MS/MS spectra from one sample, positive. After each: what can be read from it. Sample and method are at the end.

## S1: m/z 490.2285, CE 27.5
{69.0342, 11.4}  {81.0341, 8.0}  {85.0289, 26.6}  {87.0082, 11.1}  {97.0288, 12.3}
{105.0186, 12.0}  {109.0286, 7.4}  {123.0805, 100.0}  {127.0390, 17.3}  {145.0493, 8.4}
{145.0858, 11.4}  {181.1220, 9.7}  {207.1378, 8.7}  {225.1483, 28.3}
Ion C22H36NO11+, likely [M+NH4]+ of C22H32O11; structure open.
Peaks: 225.1483: C13H21O3+ | 207.1378: C13H19O2+ | 181.1220: C11H17O2+ | 145.0858: C7H13O3+ | 145.0493: C6H9O4+ | 127.0390: C6H7O3+ | 123.0805: C8H11O+ | 109.0286: C6H5O2+ | 105.0186: C3H5O4+ | 97.0288: C5H5O2+ | 87.0082: C3H3O3+ | 85.0289: C4H5O2+ | 81.0341: C5H5O+ | 69.0342: C4H5O+

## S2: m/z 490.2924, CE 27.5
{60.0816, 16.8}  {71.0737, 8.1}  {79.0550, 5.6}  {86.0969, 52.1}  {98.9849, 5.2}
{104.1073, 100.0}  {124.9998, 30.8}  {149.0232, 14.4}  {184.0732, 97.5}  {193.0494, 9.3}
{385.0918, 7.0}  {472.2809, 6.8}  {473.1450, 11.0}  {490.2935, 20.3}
Fragments are those of a lysophosphatidylcholine. Mass fits LPC 16:3, C24H44NO7P, as [M+H]+. The chain is known only by its carbons and double bonds.
Peaks: 490.2935: C24H45NO7P+ precursor | 472.2809: C24H43NO6P+ loss of H2O | 193.0494: C10H9O4+ | 184.0732: C5H15NO4P+ | 149.0232: C8H5O3+ | 124.9998: C2H6O4P+ | 104.1073: C5H14NO+ | 98.9849: H4O4P+ | 86.0969: C5H12N+ | 79.0550: C6H7+ | 60.0816: C3H10N+

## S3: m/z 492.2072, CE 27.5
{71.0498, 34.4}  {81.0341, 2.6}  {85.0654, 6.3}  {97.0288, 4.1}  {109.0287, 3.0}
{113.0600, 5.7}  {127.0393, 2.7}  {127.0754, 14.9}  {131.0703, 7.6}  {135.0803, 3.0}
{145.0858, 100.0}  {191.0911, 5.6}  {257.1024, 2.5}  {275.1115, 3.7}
Ion C21H34NO12+, likely [M+NH4]+ of C21H30O12; structure open.
Peaks: 191.0911: C8H15O5+ | 145.0858: C7H13O3+ | 131.0703: C6H11O3+ | 127.0754: C7H11O2+ | 113.0600: C6H9O2+ | 97.0288: C5H5O2+ | 85.0654: C5H9O+ | 71.0498: C4H7O+

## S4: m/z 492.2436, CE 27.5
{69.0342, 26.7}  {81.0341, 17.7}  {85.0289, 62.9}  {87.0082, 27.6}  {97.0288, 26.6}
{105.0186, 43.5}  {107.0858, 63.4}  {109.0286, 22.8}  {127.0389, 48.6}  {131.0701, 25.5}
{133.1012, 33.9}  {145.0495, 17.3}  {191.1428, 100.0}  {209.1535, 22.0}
Ion C22H38NO11+, likely [M+NH4]+ of C22H34O11; structure open.
Peaks: 209.1535: C13H21O2+ | 191.1428: C13H19O+ | 145.0495: C6H9O4+ | 133.1012: C10H13+ | 131.0701: C6H11O3+ | 127.0389: C6H7O3+ | 109.0286: C6H5O2+ | 107.0858: C8H11+ | 105.0186: C3H5O4+ | 97.0288: C5H5O2+ | 87.0082: C3H3O3+ | 85.0289: C4H5O2+ | 81.0341: C5H5O+ | 69.0342: C4H5O+

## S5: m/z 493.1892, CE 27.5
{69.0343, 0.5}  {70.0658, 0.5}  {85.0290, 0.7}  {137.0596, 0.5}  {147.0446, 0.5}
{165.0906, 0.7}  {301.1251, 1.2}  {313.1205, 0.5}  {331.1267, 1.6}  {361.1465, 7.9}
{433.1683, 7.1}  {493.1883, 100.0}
Ion C19H34NaO13+, likely [M+Na]+ of C19H34O13; structure open.
Peaks: 493.1883: C19H34NaO13+ precursor | 433.1683: C17H30NaO11+ loss of C2H4O2 | 361.1465: C14H26NaO9+ loss of C5H8O4 | 301.1251: C12H22NaO7+ loss of C7H12O6 | 165.0906: C10H13O2+ | 147.0446: C9H7O2+ | 137.0596: C8H9O2+ | 85.0290: C4H5O2+ | 69.0343: C4H5O+

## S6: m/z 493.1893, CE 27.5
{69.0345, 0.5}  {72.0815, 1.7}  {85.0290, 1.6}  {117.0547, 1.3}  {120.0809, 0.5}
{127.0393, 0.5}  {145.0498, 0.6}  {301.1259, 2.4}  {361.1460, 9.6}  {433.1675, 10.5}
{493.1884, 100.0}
Ion C19H34NaO13+, likely [M+Na]+ of C19H34O13; structure open.
Peaks: 493.1884: C19H34NaO13+ precursor | 433.1675: C17H30NaO11+ loss of C2H4O2 | 361.1460: C14H26NaO9+ loss of C5H8O4 | 301.1259: C12H22NaO7+ loss of C7H12O6 | 145.0498: C6H9O4+ | 127.0393: C6H7O3+ | 117.0547: C5H9O3+ | 85.0290: C4H5O2+ | 69.0345: C4H5O+

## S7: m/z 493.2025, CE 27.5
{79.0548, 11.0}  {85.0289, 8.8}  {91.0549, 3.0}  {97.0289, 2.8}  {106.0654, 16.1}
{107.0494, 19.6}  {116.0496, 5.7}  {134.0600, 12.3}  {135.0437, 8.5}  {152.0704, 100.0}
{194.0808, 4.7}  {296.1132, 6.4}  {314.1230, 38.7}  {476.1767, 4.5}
Ion C20H33N2O12+, likely [M+NH4]+ of C20H29NO12; structure open.
Peaks: 476.1767: C20H30NO12+ loss of NH3 | 314.1230: C14H20NO7+ loss of C6H13NO5 | 296.1132: C14H18NO6+ loss of C6H15NO6 | 194.0808: C10H12NO3+ | 152.0704: C8H10NO2+ | 135.0437: C8H7O2+ | 134.0600: C8H8NO+ | 116.0496: C8H6N+ | 107.0494: C7H7O+ | 106.0654: C7H8N+ | 85.0289: C4H5O2+ | 79.0548: C6H7+
Possible structures for C20H29NO12 [M+NH4]+ (probability): N#CC=C1C=CC(OC2OC(CO)C(O)C(O)C2O)CC1OC1OC(CO)C(O)C(O)C1O (in silico) 0.13 | NC(=O)C(OC1OC(COC2OC(CO)C(O)C(O)C2O)C(O)C(O)C1O)c1ccccc1 0.09 | other 0.78

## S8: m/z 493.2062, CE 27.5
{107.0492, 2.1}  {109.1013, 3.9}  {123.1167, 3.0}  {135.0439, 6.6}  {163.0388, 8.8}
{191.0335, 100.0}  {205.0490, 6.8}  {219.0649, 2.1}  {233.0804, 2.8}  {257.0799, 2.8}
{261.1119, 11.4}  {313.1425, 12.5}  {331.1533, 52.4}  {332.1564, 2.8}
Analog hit: Rutarin | CC(C)(O)C1Cc2cc3ccc(=O)oc3c(OC3OC(CO)C(O)C(O)C3O)c2O1 | [M+H]+ | delta +68.0626 | +C5H8. That gives C25H32O10 ([M+H]+). The formula is firmer than the structure. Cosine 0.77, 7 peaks.
Peaks: 331.1533: C19H23O5+ loss of C6H10O5 | 313.1425: C19H21O4+ loss of C6H12O6 | 191.0335: C10H7O4+ | 163.0388: C9H7O3+ | 135.0439: C8H7O2+

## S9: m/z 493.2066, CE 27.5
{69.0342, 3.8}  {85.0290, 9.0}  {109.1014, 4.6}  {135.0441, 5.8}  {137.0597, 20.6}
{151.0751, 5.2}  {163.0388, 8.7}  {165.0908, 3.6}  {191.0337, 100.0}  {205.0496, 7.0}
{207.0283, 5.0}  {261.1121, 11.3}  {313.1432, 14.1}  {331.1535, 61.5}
Ion C25H33O10+, likely [M+H]+ of C25H32O10; structure open.
Peaks: 331.1535: C19H23O5+ loss of C6H10O5 | 313.1432: C19H21O4+ loss of C6H12O6 | 261.1121: C15H17O4+ | 207.0283: C10H7O5+ | 205.0496: C11H9O4+ | 191.0337: C10H7O4+ | 163.0388: C9H7O3+ | 151.0751: C9H11O2+ | 137.0597: C8H9O2+ | 135.0441: C8H7O2+ | 109.1014: C8H13+ | 85.0290: C4H5O2+

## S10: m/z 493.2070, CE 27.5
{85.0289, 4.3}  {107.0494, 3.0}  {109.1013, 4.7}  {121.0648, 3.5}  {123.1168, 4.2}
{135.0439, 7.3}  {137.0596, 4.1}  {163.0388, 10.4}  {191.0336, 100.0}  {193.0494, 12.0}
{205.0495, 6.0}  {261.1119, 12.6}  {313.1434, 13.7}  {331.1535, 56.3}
Ion C25H33O10+, likely [M+H]+ of C25H32O10; structure open.
Peaks: 331.1535: C19H23O5+ loss of C6H10O5 | 313.1434: C19H21O4+ loss of C6H12O6 | 261.1119: C15H17O4+ | 205.0495: C11H9O4+ | 193.0494: C10H9O4+ | 191.0336: C10H7O4+ | 163.0388: C9H7O3+ | 137.0596: C8H9O2+ | 135.0439: C8H7O2+ | 123.1168: C9H15+ | 109.1013: C8H13+ | 85.0289: C4H5O2+

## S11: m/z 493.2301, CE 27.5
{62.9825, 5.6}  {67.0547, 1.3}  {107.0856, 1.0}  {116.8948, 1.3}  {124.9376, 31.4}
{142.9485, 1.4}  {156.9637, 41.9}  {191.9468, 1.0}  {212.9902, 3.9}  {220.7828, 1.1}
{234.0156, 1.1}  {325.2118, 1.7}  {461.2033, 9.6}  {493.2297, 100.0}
Unknown.

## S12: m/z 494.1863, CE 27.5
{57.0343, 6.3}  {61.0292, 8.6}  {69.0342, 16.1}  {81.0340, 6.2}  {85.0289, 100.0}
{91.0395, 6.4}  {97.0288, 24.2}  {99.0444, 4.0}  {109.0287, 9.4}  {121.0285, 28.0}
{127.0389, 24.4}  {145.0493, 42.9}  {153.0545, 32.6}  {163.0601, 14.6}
Ion C20H32NO13+, likely [M+NH4]+ of C20H28O13; structure open.
Peaks: 163.0601: C6H11O5+ | 153.0545: C8H9O3+ | 145.0493: C6H9O4+ | 127.0389: C6H7O3+ | 121.0285: C7H5O2+ | 109.0287: C6H5O2+ | 99.0444: C5H7O2+ | 97.0288: C5H5O2+ | 91.0395: C3H7O3+ | 85.0289: C4H5O2+ | 81.0340: C5H5O+ | 69.0342: C4H5O+ | 61.0292: C2H5O2+ | 57.0343: C3H5O+
Possible structures for C20H28O13 [M+NH4]+ (probability): COC(=O)c1ccc(OC2OC(CO)C(O)C(O)C2OC2OC(CO)C(O)C(O)C2O)cc1 0.09 | COC(=O)c1ccc(OC2OC(CO)C(OC3OC(CO)C(O)C(O)C3O)C(O)C2O)cc1 0.07 | COC(=O)c1ccccc1OC1OC(COC2OC(CO)C(O)C(O)C2O)C(O)C(O)C1O (in silico) 0.07 | COC(=O)c1ccccc1OC1OC(CO)C(O)C(O)C1OC1OC(CO)C(O)C(O)C1O 0.04 | COC(=O)c1ccccc1OC1OC(CO)C(OC2OC(CO)C(O)C(O)C2O)C(O)C1O 0.03 | other 0.70

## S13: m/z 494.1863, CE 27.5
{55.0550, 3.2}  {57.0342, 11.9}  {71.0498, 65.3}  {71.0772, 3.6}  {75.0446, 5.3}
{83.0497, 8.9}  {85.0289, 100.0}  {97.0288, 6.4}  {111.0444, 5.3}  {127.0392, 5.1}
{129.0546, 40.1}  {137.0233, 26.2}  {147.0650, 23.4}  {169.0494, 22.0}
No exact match. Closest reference: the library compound, COC(=O)c1ccccc1OC1OC(CO)C(O)C(O)C1OC1OC(C)C(O)C(O)C1O ([M+NH4]+ 478.1919), shifted by +15.9949 (+O). Likely C20H28O13, observed as [M+NH4]+. Likely change: an extra oxygen (hydroxylated or oxidized form). The link is tentative.
Peaks: 169.0494: C8H9O4+ | 147.0650: C6H11O4+ | 137.0233: C7H5O3+ | 129.0546: C6H9O3+ | 127.0392: C6H7O3+ | 111.0444: C6H7O2+ | 97.0288: C5H5O2+ | 85.0289: C4H5O2+ | 83.0497: C5H7O+ | 75.0446: C3H7O2+ | 71.0498: C4H7O+ | 57.0342: C3H5O+ | 55.0550: C4H7+

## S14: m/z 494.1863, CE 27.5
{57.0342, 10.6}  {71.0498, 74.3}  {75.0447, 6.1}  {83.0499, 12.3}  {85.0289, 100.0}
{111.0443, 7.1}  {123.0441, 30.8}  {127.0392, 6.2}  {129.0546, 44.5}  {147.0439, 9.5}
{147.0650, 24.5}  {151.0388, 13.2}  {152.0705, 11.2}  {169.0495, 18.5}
The ion is C20H32NO13+.
Peaks: 169.0495: C8H9O4+ | 152.0705: C8H10NO2+ | 151.0388: C8H7O3+ | 147.0650: C6H11O4+ | 147.0439: C9H7O2+ | 129.0546: C6H9O3+ | 127.0392: C6H7O3+ | 123.0441: C7H7O2+ | 111.0443: C6H7O2+ | 85.0289: C4H5O2+ | 83.0499: C5H7O+ | 75.0447: C3H7O2+ | 71.0498: C4H7O+ | 57.0342: C3H5O+

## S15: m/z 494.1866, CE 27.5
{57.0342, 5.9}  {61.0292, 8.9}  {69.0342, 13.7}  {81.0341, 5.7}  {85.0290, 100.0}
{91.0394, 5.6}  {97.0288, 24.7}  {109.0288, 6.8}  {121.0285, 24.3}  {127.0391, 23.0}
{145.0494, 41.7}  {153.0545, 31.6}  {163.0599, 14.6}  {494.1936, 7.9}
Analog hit: a known compound | C=CCc1ccc(OC2OC(COC3OC(CO)C(O)C(O)C3O)C(O)C(O)C2O)c(O)c1 | [M+NH4]+ | delta +1.9793 | +O -CH2. That gives C20H28O13 ([M+NH4]+). The formula is firmer than the structure.
Peaks: 163.0599: C6H11O5+ | 153.0545: C8H9O3+ | 145.0494: C6H9O4+ | 127.0391: C6H7O3+ | 109.0288: C6H5O2+ | 97.0288: C5H5O2+ | 91.0394: C3H7O3+ | 85.0290: C4H5O2+ | 81.0341: C5H5O+ | 69.0342: C4H5O+ | 61.0292: C2H5O2+ | 57.0342: C3H5O+

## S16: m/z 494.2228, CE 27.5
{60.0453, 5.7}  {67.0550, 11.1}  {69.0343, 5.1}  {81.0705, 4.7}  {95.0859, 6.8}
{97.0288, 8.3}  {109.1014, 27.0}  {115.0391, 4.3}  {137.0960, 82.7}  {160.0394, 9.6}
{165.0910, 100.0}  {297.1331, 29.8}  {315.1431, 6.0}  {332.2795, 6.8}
The ion is C21H36NO12+.
Peaks: 315.1431: C15H23O7+ loss of C6H13NO5 | 297.1331: C15H21O6+ loss of C6H15NO6 | 165.0910: C10H13O2+ | 160.0394: C9H6NO2+ | 137.0960: C9H13O+ | 115.0391: C5H7O3+ | 109.1014: C8H13+ | 97.0288: C5H5O2+ | 95.0859: C7H11+ | 81.0705: C6H9+ | 69.0343: C4H5O+ | 67.0550: C5H7+

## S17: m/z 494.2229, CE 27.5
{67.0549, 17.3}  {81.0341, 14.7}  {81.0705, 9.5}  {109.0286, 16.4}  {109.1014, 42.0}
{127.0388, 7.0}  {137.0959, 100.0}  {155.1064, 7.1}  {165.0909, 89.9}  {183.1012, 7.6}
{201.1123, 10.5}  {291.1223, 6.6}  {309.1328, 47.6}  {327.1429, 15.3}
Ion C21H36NO12+, likely [M+NH4]+ of C21H32O12; structure open.
Peaks: 327.1429: C16H23O7+ loss of C5H13NO5 | 201.1123: C10H17O4+ | 183.1012: C10H15O3+ | 165.0909: C10H13O2+ | 155.1064: C9H15O2+ | 137.0959: C9H13O+ | 127.0388: C6H7O3+ | 109.1014: C8H13+ | 109.0286: C6H5O2+ | 81.0705: C6H9+ | 81.0341: C5H5O+ | 67.0549: C5H7+

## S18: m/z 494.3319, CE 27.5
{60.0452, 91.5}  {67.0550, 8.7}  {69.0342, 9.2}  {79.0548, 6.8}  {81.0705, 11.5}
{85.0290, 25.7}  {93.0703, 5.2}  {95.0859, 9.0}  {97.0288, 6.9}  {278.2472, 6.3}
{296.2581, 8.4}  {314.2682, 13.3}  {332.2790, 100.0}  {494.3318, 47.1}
Ion C24H48NO9+, likely [M+H]+ of C24H47NO9; structure open.
Peaks: 494.3318: C24H48NO9+ precursor | 332.2790: C18H38NO4+ loss of C6H10O5 | 314.2682: C18H36NO3+ loss of C6H12O6 | 296.2581: C18H34NO2+ loss of C6H14O7 | 97.0288: C5H5O2+ | 95.0859: C7H11+ | 93.0703: C7H9+ | 85.0290: C4H5O2+ | 81.0705: C6H9+ | 79.0548: C6H7+ | 69.0342: C4H5O+ | 67.0550: C5H7+ | 60.0452: C2H6NO+

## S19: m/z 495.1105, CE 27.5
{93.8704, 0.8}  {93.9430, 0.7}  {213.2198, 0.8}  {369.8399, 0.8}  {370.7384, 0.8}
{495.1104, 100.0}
Not annotated.

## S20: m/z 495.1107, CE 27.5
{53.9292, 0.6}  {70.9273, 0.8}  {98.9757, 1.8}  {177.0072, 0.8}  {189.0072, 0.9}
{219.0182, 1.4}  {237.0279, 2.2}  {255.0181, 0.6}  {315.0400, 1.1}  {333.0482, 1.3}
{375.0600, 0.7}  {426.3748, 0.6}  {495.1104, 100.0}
Unassigned.

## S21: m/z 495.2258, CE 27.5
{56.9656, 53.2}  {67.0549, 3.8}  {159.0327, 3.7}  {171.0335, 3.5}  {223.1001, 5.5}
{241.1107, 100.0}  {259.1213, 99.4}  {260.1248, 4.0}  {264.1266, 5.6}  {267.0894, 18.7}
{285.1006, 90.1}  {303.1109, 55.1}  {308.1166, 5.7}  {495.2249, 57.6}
Unknown.

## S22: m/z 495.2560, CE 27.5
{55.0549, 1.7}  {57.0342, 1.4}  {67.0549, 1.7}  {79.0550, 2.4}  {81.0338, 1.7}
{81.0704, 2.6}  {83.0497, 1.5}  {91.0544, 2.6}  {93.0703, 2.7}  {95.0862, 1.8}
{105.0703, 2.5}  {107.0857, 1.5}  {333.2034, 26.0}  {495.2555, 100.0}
Ion C24H40NaO9+, likely [M+Na]+ of C24H40O9; structure open.
Peaks: 495.2555: C24H40NaO9+ precursor | 333.2034: C18H30NaO4+ loss of C6H10O5 | 107.0857: C8H11+ | 105.0703: C8H9+ | 95.0862: C7H11+ | 93.0703: C7H9+ | 91.0544: C7H7+ | 83.0497: C5H7O+ | 81.0704: C6H9+ | 81.0338: C5H5O+ | 79.0550: C6H7+ | 67.0549: C5H7+ | 57.0342: C3H5O+ | 55.0549: C4H7+

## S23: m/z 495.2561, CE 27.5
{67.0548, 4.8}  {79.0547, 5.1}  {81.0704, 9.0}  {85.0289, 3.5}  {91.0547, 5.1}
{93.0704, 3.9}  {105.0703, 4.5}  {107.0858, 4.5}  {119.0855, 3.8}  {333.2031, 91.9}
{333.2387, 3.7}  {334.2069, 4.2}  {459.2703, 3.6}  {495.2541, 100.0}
Ion C24H40NaO9+, likely [M+Na]+ of C24H40O9; structure open.
Peaks: 495.2541: C24H40NaO9+ precursor | 333.2031: C18H30NaO4+ loss of C6H10O5 | 119.0855: C9H11+ | 107.0858: C8H11+ | 105.0703: C8H9+ | 93.0704: C7H9+ | 91.0547: C7H7+ | 81.0704: C6H9+ | 79.0547: C6H7+ | 67.0548: C5H7+

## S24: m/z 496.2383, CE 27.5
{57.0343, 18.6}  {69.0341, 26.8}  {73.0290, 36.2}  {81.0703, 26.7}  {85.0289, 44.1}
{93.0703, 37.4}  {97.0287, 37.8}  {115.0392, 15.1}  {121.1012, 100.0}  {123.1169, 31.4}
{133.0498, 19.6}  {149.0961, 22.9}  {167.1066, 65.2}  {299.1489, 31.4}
Ion C21H38NO12+, likely [M+NH4]+ of C21H34O12; structure open.
Peaks: 299.1489: C15H23O6+ loss of C6H15NO6 | 167.1066: C10H15O2+ | 149.0961: C10H13O+ | 133.0498: C5H9O4+ | 123.1169: C9H15+ | 121.1012: C9H13+ | 115.0392: C5H7O3+ | 97.0287: C5H5O2+ | 93.0703: C7H9+ | 85.0289: C4H5O2+ | 81.0703: C6H9+ | 73.0290: C3H5O2+ | 69.0341: C4H5O+ | 57.0343: C3H5O+

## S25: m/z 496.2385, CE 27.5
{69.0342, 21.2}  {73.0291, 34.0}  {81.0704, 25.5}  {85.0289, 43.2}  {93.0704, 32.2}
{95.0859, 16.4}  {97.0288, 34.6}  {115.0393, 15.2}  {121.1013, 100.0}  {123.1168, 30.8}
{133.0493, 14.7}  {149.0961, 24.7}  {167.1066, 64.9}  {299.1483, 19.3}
Ion C21H38NO12+, likely [M+NH4]+ of C21H34O12; structure open.
Peaks: 299.1483: C15H23O6+ loss of C6H15NO6 | 167.1066: C10H15O2+ | 149.0961: C10H13O+ | 133.0493: C5H9O4+ | 123.1168: C9H15+ | 121.1013: C9H13+ | 115.0393: C5H7O3+ | 97.0288: C5H5O2+ | 95.0859: C7H11+ | 93.0704: C7H9+ | 85.0289: C4H5O2+ | 81.0704: C6H9+ | 73.0291: C3H5O2+ | 69.0342: C4H5O+

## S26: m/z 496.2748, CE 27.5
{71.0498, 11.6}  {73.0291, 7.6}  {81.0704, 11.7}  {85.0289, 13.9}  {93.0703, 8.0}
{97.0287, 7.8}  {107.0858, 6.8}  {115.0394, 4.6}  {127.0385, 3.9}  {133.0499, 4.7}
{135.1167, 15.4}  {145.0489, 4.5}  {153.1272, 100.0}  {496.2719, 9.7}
Ion C22H42NO11+, likely [M+NH4]+ of C22H38O11; structure open.
Peaks: 496.2719: C22H42NO11+ precursor | 153.1272: C10H17O+ | 145.0489: C6H9O4+ | 135.1167: C10H15+ | 133.0499: C5H9O4+ | 115.0394: C5H7O3+ | 107.0858: C8H11+ | 97.0287: C5H5O2+ | 93.0703: C7H9+ | 85.0289: C4H5O2+ | 81.0704: C6H9+ | 73.0291: C3H5O2+ | 71.0498: C4H7O+

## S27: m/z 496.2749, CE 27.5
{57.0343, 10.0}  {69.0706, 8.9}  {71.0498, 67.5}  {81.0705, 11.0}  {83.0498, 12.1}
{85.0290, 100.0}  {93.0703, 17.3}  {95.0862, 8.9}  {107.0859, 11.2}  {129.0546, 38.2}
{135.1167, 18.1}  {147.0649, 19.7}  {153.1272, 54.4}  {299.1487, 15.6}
Ion C22H42NO11+, likely [M+NH4]+ of C22H38O11; structure open.
Peaks: 153.1272: C10H17O+ | 147.0649: C6H11O4+ | 135.1167: C10H15+ | 129.0546: C6H9O3+ | 107.0859: C8H11+ | 95.0862: C7H11+ | 93.0703: C7H9+ | 85.0290: C4H5O2+ | 83.0498: C5H7O+ | 81.0705: C6H9+ | 71.0498: C4H7O+ | 69.0706: C5H9+ | 57.0343: C3H5O+

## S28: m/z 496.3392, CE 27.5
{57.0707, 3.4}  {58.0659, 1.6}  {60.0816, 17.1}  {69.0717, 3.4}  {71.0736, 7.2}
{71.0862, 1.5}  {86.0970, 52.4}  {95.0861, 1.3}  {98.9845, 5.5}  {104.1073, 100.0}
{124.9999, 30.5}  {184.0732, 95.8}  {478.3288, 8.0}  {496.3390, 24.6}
lysophosphatidylcholine; LPC 16:0; C24H50NO7P; [M+H]+. The spectrum gives chain length, not branching or attachment site.
Peaks: 496.3390: C24H51NO7P+ precursor | 478.3288: C24H49NO6P+ loss of H2O | 184.0732: C5H15NO4P+ | 124.9999: C2H6O4P+ | 104.1073: C5H14NO+ | 98.9845: H4O4P+ | 86.0970: C5H12N+ | 60.0816: C3H10N+

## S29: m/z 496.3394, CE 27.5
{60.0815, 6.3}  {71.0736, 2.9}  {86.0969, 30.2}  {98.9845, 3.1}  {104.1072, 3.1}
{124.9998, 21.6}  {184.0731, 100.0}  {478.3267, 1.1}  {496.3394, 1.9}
Level 3: LPC 16:0 | C24H50NO7P | [M+H]+. Branching and the place of the chain on the backbone are not determined.
Peaks: 496.3394: C24H51NO7P+ precursor | 184.0731: C5H15NO4P+ | 124.9998: C2H6O4P+ | 86.0969: C5H12N+ | 60.0815: C3H10N+

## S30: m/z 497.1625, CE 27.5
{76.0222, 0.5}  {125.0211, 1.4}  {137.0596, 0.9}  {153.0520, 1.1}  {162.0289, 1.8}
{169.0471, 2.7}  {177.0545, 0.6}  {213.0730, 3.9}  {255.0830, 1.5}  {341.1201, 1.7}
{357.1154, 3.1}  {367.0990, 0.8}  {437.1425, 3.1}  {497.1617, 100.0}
Ion C21H30NaO12+, likely [M+Na]+ of C21H30O12; structure open.
Peaks: 497.1617: C21H30NaO12+ precursor | 437.1425: C19H26NaO10+ loss of C2H4O2 | 367.0990: C15H20NaO9+ loss of C6H10O3 | 357.1154: C14H22NaO9+ loss of C7H8O3 | 341.1201: C14H22NaO8+ loss of C7H8O4 | 255.0830: C10H16NaO6+ | 213.0730: C8H14NaO5+ | 177.0545: C10H9O3+ | 169.0471: C6H10NaO4+ | 162.0289: C7H7NaO3+• | 153.0520: C6H10NaO3+ | 137.0596: C8H9O2+ | 125.0211: C4H6NaO3+

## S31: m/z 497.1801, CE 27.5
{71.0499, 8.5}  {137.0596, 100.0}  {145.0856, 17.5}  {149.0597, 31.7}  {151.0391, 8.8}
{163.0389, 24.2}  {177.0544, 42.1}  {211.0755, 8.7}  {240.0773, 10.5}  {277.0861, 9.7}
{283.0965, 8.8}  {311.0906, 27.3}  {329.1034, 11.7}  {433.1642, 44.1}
The ion is C27H29O9+.
Peaks: 433.1642: C26H25O6+ loss of CH2O2 + H2O | 329.1034: C18H17O6+ loss of C9H12O3 | 311.0906: C18H15O5+ loss of C9H14O4 | 283.0965: C17H15O4+ | 277.0861: C18H13O3+ | 240.0773: C15H12O3+• | 211.0755: C14H11O2+ | 177.0544: C10H9O3+ | 163.0389: C9H7O3+ | 151.0391: C8H7O3+ | 149.0597: C9H9O2+ | 145.0856: C7H13O3+ | 137.0596: C8H9O2+ | 71.0499: C4H7O+

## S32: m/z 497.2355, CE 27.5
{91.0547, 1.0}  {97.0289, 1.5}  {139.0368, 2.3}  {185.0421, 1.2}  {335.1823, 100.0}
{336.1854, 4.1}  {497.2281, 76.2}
Unknown.

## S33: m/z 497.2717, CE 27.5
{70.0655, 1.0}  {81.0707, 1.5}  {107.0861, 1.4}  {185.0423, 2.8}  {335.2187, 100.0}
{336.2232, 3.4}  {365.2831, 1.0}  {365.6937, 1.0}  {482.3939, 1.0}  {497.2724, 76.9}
Ion C24H42NaO9+, likely [M+Na]+ of C24H42O9; structure open.
Peaks: 497.2724: C24H42NaO9+ precursor | 335.2187: C18H32NaO4+ loss of C6H10O5

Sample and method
Species named by the depositors: Clematis chinensis
Mass spectrometer: Q Exactive
Data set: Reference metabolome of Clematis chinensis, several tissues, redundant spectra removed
